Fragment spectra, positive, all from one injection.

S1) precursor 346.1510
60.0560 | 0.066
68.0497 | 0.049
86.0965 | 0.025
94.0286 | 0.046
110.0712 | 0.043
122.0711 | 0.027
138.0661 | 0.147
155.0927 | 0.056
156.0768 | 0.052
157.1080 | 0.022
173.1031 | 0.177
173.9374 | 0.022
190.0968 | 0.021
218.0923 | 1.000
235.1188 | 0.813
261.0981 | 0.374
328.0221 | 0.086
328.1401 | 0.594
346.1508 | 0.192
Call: Composition C16H20N5O4+; not identified further. Confidence 0.99. Retention time: 63 s.
Fragment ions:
  68.0497 = C4H6N+
  94.0286 = C5H4NO+
  110.0712 = C5H8N3+
  138.0661 = C6H8N3O+
  155.0927 = C6H11N4O+
  156.0768 = C6H10N3O2+
  173.1031 = C6H13N4O2+
  218.0923 = C11H12N3O2+
  235.1188 = C11H15N4O2+
  261.0981 = C12H13N4O3+ loss of C4H7NO
  328.1401 = C16H18N5O3+ loss of H2O
  346.1508 = precursor

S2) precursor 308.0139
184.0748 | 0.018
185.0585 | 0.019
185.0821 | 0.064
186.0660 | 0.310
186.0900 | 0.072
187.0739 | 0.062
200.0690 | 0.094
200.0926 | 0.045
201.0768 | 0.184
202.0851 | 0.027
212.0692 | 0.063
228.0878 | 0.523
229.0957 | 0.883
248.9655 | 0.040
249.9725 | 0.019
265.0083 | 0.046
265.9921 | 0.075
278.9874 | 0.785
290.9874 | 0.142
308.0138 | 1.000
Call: Likely formula C11H10BrN5O ([M+H]+, ion C11H11BrN5O+). Confidence 0.99. Retention time: 64 s.
Candidates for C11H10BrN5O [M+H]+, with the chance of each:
  2-debromostevensine, N=c1[nH]cc(C2=CCNC(=O)c3[nH]cc(Br)c32)[nH]1 0.11
  O=C1CN=c2c(Br)c(NC3=NCCN3)ccc2=N1 0.04
  other 0.85
Fragment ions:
  185.0821 = C10H9N4+
  186.0660 = C10H8N3O+
  200.0690 = C10H8N4O+•
  200.0926 = C10H10N5+
  201.0768 = C10H9N4O+
  228.0878 = C11H10N5O+ loss of HBr
  229.0957 = C11H11N5O+•
  248.9655 = C10H6BrN2O+ loss of CH5N3
  265.0083 = C10H10BrN4+ loss of HNCO
  265.9921 = C10H9BrN3O+ loss of CH2N2
  278.9874 = C10H8BrN4O+ loss of CH3N
  290.9874 = C11H8BrN4O+ loss of NH3
  308.0138 = precursor

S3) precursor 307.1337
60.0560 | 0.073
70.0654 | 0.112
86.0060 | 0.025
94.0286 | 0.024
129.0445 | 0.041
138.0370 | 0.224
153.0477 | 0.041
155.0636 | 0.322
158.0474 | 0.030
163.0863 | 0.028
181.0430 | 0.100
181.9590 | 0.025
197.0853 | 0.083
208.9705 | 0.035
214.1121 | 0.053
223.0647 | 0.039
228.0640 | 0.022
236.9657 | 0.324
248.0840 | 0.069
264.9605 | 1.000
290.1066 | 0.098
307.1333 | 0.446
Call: Not annotated. Retention time: 68 s.

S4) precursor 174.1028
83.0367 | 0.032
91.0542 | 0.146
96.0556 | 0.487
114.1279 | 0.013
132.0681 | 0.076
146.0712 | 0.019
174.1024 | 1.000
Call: Likely formula C10H11N3 ([M+H]+, ion C10H12N3+). Confidence 0.99. Retention time: 75 s.
Candidates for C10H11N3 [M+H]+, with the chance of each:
  5-benzyl-1H-imidazol-2-amine, Nc1ncc(Cc2ccccc2)[nH]1 0.28
  5-benzyl-1H-pyrazol-3-amine, Nc1cc(Cc2ccccc2)[nH]n1 0.04
  other 0.68
Fragment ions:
  91.0542 = C7H7+ loss of C3H5N3
  96.0556 = C4H6N3+ loss of C6H6
  132.0681 = C8H8N2+•
  174.1024 = precursor

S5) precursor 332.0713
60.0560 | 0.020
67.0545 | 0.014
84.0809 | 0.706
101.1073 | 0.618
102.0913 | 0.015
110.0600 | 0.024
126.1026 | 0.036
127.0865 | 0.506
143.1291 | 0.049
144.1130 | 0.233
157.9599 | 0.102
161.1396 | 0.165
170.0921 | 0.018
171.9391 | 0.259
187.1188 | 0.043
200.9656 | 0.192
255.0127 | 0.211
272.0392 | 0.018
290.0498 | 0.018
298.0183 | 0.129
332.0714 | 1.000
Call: Likely formula C11H18BrN5O2 ([M+H]+, ion C11H19BrN5O2+). Class: Carboxylic acids and derivatives. Confidence 0.95. Retention time: 79 s.
Fragment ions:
  84.0809 = C5H10N+
  101.1073 = C5H13N2+
  126.1026 = C6H12N3+
  127.0865 = C6H11N2O+
  143.1291 = C6H15N4+
  144.1130 = C6H14N3O+
  157.9599 = C5H5BrN+
  161.1396 = C6H17N4O+
  171.9391 = C5H3BrNO+
  187.1188 = C7H15N4O2+
  200.9656 = C6H6BrN2O+
  255.0127 = C10H12BrN2O+ loss of CH7N3O
  332.0714 = precursor

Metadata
Source given for the study: environmental samples
Mass spectrometer: Q Exactive
Method: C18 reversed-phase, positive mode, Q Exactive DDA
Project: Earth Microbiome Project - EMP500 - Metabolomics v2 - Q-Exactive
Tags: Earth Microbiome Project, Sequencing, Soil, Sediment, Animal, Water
